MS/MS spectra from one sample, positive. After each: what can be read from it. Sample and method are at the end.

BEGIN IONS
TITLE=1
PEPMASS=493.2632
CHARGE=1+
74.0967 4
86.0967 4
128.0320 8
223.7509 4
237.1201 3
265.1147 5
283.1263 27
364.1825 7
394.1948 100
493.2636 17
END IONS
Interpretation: No confident match or formula. Retention time: 6.0 min.

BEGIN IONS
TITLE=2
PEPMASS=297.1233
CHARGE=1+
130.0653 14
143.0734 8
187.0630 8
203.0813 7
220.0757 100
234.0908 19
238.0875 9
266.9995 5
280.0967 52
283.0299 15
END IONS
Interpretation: Ion C17H17N2O3+, likely [M+H]+ of C17H16N2O3; structure open. (p = 0.92). Retention time: 6.0 min.
Peak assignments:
  m/z 130.0653 C9H8N+
  m/z 203.0813 C11H11N2O2+ loss of C6H6O
  m/z 220.0757 C15H10NO+ loss of C2H7NO2
  m/z 238.0875 C15H12NO2+ loss of C2H5NO
  m/z 280.0967 C17H14NO3+ loss of NH3
Ranked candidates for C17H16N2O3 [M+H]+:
  11% NC(Cc1c(Oc2ccccc2)[nH]c2ccccc12)C(=O)O (in silico)
  3% 3-(1H-indol-3-yl)-2-(phenoxyamino)propanoic acid, O=C(O)C(Cc1c[nH]c2ccccc12)NOc1ccccc1
  86% none of these

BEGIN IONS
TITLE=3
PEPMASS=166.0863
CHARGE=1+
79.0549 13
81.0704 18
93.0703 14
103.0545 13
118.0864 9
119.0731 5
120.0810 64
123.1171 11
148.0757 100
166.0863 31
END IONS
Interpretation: Ion C9H12NO2+, likely [M+H]+ of C9H11NO2; structure open. (p = 0.86). Retention time: 6.0 min.
Peak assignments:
  m/z 79.0549 C6H7+ loss of C3H5NO2
  m/z 81.0704 C6H9+ loss of C3H3NO2
  m/z 93.0703 C7H9+ loss of C2H3NO2
  m/z 103.0545 C8H7+ loss of CH5NO2
  m/z 120.0810 C8H10N+ loss of CH2O2
  m/z 148.0757 C9H10NO+ loss of H2O
  m/z 166.0863 C9H12NO2+ (precursor)

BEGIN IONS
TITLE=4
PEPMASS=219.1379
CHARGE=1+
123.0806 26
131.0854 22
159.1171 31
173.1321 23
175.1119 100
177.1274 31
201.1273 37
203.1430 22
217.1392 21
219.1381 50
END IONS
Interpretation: The ion is C14H19O2+. (p = 1.00). Retention time: 6.1 min.
Peak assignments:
  m/z 123.0806 C8H11O+ loss of C6H8O
  m/z 131.0854 C10H11+ loss of C4H8O2
  m/z 159.1171 C12H15+ loss of C2H4O2
  m/z 173.1321 C13H17+ loss of CH2O2
  m/z 175.1119 C12H15O+ loss of C2H4O
  m/z 177.1274 C12H17O+ loss of C2H2O
  m/z 201.1273 C14H17O+ loss of H2O
  m/z 219.1381 C14H19O2+ (precursor)

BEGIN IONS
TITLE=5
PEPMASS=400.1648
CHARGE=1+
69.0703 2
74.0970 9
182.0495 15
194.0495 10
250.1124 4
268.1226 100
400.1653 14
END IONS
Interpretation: Ion C16H26N5O5S+, likely [M+H]+ of C16H25N5O5S; structure open. Class: Purine nucleosides. (p = 0.97). Retention time: 6.1 min.
Peak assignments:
  m/z 74.0970 C4H12N+
  m/z 400.1653 C16H26N5O5S+ (precursor)
Ranked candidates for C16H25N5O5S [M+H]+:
  46% CSc1nc(NCCC(C)CO)c2ncn(C3OC(CO)C(O)C3O)c2n1
  54% none of these

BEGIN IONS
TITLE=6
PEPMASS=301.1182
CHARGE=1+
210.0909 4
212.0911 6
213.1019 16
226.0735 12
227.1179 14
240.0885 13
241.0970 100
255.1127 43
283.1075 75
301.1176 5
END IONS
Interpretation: Ion C16H17N2O4+, likely [M+H]+ of C16H16N2O4; structure open. (p = 0.90). Retention time: 6.1 min.
Peak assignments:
  m/z 213.1019 C13H13N2O+ loss of C3H4O3
  m/z 226.0735 C13H10N2O2+•
  m/z 227.1179 C14H15N2O+ loss of C2H2O3
  m/z 241.0970 C14H13N2O2+ loss of C2H4O2
  m/z 255.1127 C15H15N2O2+ loss of CH2O2
  m/z 283.1075 C16H15N2O3+ loss of H2O
  m/z 301.1176 C16H17N2O4+ (precursor)
Ranked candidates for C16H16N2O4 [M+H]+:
  13% C=CC1=C(C)C(=CC2=NC(=O)C(CCC(=O)O)=C2C)NC1=O
  87% none of these

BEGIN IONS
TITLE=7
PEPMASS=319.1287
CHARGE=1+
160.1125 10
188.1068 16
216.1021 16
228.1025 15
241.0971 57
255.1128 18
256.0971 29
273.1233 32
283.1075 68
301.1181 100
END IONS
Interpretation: Ion C16H19N2O5+, likely [M+H]+ of C16H18N2O5; structure open. (p = 0.96). Retention time: 6.1 min.
Peak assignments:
  m/z 160.1125 C11H14N+
  m/z 188.1068 C12H14NO+
  m/z 216.1021 C13H14NO2+
  m/z 228.1025 C14H14NO2+ loss of C2H5NO3
  m/z 241.0971 C14H13N2O2+ loss of C2H6O3
  m/z 255.1128 C15H15N2O2+ loss of CH2O2 + H2O
  m/z 256.0971 C15H14NO3+ loss of CH5NO2
  m/z 273.1233 C15H17N2O3+ loss of CH2O2
  m/z 283.1075 C16H15N2O3+ loss of 2 H2O
  m/z 301.1181 C16H17N2O4+ loss of H2O

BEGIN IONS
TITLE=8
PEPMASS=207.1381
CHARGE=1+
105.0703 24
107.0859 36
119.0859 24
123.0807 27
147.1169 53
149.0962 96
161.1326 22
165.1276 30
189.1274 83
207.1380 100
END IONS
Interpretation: The ion is C13H19O2+. (p = 1.00). Retention time: 6.2 min.
Peak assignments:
  m/z 105.0703 C8H9+
  m/z 107.0859 C8H11+
  m/z 119.0859 C9H11+ loss of C4H8O2
  m/z 123.0807 C8H11O+ loss of C5H8O
  m/z 147.1169 C11H15+ loss of C2H4O2
  m/z 149.0962 C10H13O+ loss of C3H6O
  m/z 161.1326 C12H17+ loss of CH2O2
  m/z 165.1276 C11H17O+ loss of C2H2O
  m/z 189.1274 C13H17O+ loss of H2O
  m/z 207.1380 C13H19O2+ (precursor)

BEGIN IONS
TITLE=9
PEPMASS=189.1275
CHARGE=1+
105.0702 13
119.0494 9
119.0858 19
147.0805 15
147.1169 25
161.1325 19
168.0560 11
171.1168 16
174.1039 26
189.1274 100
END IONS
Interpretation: The ion is C13H17O+. (p = 1.00). Retention time: 6.2 min.
Peak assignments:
  m/z 105.0702 C8H9+ loss of C5H8O
  m/z 119.0494 C8H7O+ loss of C5H10
  m/z 119.0858 C9H11+ loss of C4H6O
  m/z 147.0805 C10H11O+ loss of C3H6
  m/z 147.1169 C11H15+ loss of C2H2O
  m/z 161.1325 C12H17+ loss of CO
  m/z 171.1168 C13H15+ loss of H2O
  m/z 174.1039 C12H14O+•
  m/z 189.1274 C13H17O+ (precursor)

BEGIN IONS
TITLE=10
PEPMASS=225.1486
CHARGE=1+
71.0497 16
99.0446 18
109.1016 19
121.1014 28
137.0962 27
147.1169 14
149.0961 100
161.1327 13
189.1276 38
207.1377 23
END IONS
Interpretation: Ion C13H21O3+, likely [M+H]+ of C13H20O3; structure open. (p = 0.86). Retention time: 6.2 min.
Peak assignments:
  m/z 71.0497 C4H7O+
  m/z 99.0446 C5H7O2+
  m/z 109.1016 C8H13+
  m/z 121.1014 C9H13+
  m/z 137.0962 C9H13O+ loss of C4H8O2
  m/z 147.1169 C11H15+ loss of C2H6O3
  m/z 149.0961 C10H13O+ loss of C3H8O2
  m/z 161.1327 C12H17+ loss of CH2O2 + H2O
  m/z 189.1276 C13H17O+ loss of 2 H2O
  m/z 207.1377 C13H19O2+ loss of H2O

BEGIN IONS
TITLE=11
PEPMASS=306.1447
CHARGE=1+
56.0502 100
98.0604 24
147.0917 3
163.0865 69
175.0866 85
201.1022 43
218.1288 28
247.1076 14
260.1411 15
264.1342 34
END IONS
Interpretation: Ion C15H20N3O4+, likely [M+H]+ of C15H19N3O4; structure open. (p = 0.95). Retention time: 6.3 min.
Peak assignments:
  m/z 56.0502 C3H6N+
  m/z 98.0604 C5H8NO+
  m/z 163.0865 C9H11N2O+
  m/z 175.0866 C10H11N2O+
  m/z 201.1022 C12H13N2O+
  m/z 218.1288 C12H16N3O+ loss of C3H4O3
  m/z 247.1076 C13H15N2O3+ loss of C2H5NO
  m/z 264.1342 C13H18N3O3+ loss of C2H2O

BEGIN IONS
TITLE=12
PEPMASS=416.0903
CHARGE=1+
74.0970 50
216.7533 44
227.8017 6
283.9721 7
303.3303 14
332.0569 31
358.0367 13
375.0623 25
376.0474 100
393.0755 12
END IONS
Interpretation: No annotation. Retention time: 6.3 min.

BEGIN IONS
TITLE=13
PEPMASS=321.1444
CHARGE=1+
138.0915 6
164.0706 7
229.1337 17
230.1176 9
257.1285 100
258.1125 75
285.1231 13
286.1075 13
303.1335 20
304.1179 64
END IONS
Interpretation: The ion is C16H21N2O5+. (p = 1.00). Retention time: 6.3 min.
Peak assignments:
  m/z 138.0915 C8H12NO+
  m/z 164.0706 C9H10NO2+
  m/z 229.1337 C14H17N2O+ loss of C2H4O4
  m/z 230.1176 C14H16NO2+ loss of C2H5NO3
  m/z 257.1285 C15H17N2O2+ loss of CH2O2 + H2O
  m/z 258.1125 C15H16NO3+ loss of CH5NO2
  m/z 285.1231 C16H17N2O3+ loss of 2 H2O
  m/z 286.1075 C16H16NO4+ loss of H2O + NH3
  m/z 304.1179 C16H18NO5+ loss of NH3

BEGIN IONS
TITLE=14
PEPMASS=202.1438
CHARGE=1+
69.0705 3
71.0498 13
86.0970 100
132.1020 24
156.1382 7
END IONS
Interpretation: Ion C10H20NO3+, likely [M+H]+ of C10H19NO3; structure open. (p = 1.00). Retention time: 6.3 min.
Peak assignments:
  m/z 71.0498 C4H7O+
  m/z 86.0970 C5H12N+
  m/z 132.1020 C6H14NO2+ loss of C4H6O
  m/z 156.1382 C9H18NO+ loss of CH2O2

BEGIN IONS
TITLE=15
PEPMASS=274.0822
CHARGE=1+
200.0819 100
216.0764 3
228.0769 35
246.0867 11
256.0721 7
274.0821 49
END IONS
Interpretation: Ion C13H12N3O4+, likely [M+H]+ of C13H11N3O4; structure open. (p = 0.96). Retention time: 6.3 min.
Peak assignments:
  m/z 200.0819 C11H10N3O+ loss of C2H2O3
  m/z 228.0769 C12H10N3O2+ loss of CH2O2
  m/z 256.0721 C13H10N3O3+ loss of H2O
  m/z 274.0821 C13H12N3O4+ (precursor)

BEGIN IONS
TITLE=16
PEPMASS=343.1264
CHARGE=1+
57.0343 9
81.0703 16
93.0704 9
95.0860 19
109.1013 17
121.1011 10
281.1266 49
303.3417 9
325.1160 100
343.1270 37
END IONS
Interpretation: The ion is C16H20N2NaO5+. This ion alone may not settle the call. (p = 0.98). Retention time: 6.3 min.
Peak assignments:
  m/z 57.0343 C3H5O+
  m/z 81.0703 C6H9+
  m/z 93.0704 C7H9+
  m/z 95.0860 C7H11+
  m/z 109.1013 C8H13+
  m/z 121.1011 C9H13+
  m/z 281.1266 C15H18N2NaO2+ loss of CH2O3
  m/z 325.1160 C16H18N2NaO4+ loss of H2O
  m/z 343.1270 C16H20N2NaO5+ (precursor)

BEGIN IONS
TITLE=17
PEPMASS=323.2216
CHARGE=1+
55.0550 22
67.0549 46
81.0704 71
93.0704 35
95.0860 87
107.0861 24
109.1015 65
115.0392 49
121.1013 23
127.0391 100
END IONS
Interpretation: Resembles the [M+H-H2O]+ spectrum of FA 18:3;O2 (m/z 293.2111); the precursor differs by +CH2O. Ion formula C19H31O4+. The scaffold is a hypothesis. Retention time: 6.4 min.
Peak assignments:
  m/z 55.0550 C4H7+
  m/z 67.0549 C5H7+
  m/z 81.0704 C6H9+
  m/z 93.0704 C7H9+
  m/z 95.0860 C7H11+
  m/z 107.0861 C8H11+
  m/z 109.1015 C8H13+
  m/z 121.1013 C9H13+

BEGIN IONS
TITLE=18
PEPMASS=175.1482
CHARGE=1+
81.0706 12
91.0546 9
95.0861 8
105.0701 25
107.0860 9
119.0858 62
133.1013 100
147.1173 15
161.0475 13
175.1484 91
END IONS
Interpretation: The ion is C13H19+. (p = 1.00). Retention time: 6.4 min.
Peak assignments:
  m/z 81.0706 C6H9+ loss of C7H10
  m/z 91.0546 C7H7+ loss of C6H12
  m/z 95.0861 C7H11+ loss of C6H8
  m/z 105.0701 C8H9+ loss of C5H10
  m/z 107.0860 C8H11+ loss of C5H8
  m/z 119.0858 C9H11+ loss of C4H8
  m/z 133.1013 C10H13+ loss of C3H6
  m/z 147.1173 C11H15+ loss of C2H4
  m/z 175.1484 C13H19+ (precursor)

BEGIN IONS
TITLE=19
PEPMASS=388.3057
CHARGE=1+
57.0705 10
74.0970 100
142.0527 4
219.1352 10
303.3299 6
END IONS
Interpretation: The ion is C21H42NO5+. (p = 0.92). Retention time: 6.4 min.
Peak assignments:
  m/z 57.0705 C4H9+
  m/z 74.0970 C4H12N+

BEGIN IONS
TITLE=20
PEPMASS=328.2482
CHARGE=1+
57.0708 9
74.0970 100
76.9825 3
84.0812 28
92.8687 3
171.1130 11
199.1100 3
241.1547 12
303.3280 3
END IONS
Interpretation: The ion is C18H34NO4+. (p = 0.92). Retention time: 6.4 min.
Peak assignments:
  m/z 57.0708 C4H9+
  m/z 74.0970 C4H12N+
  m/z 84.0812 C5H10N+

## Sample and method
Organism: Nostoc punctiforme PCC 73102
Instrument: Q Exactive HF
Preparation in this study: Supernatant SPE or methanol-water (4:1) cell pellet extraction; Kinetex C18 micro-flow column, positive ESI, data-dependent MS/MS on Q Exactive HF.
Run details: material: culture supernatant (SPE); extract: solid-phase extraction of supernatant; method: C18 reverse phase, positive ESI, Q Exactive HF
Dataset: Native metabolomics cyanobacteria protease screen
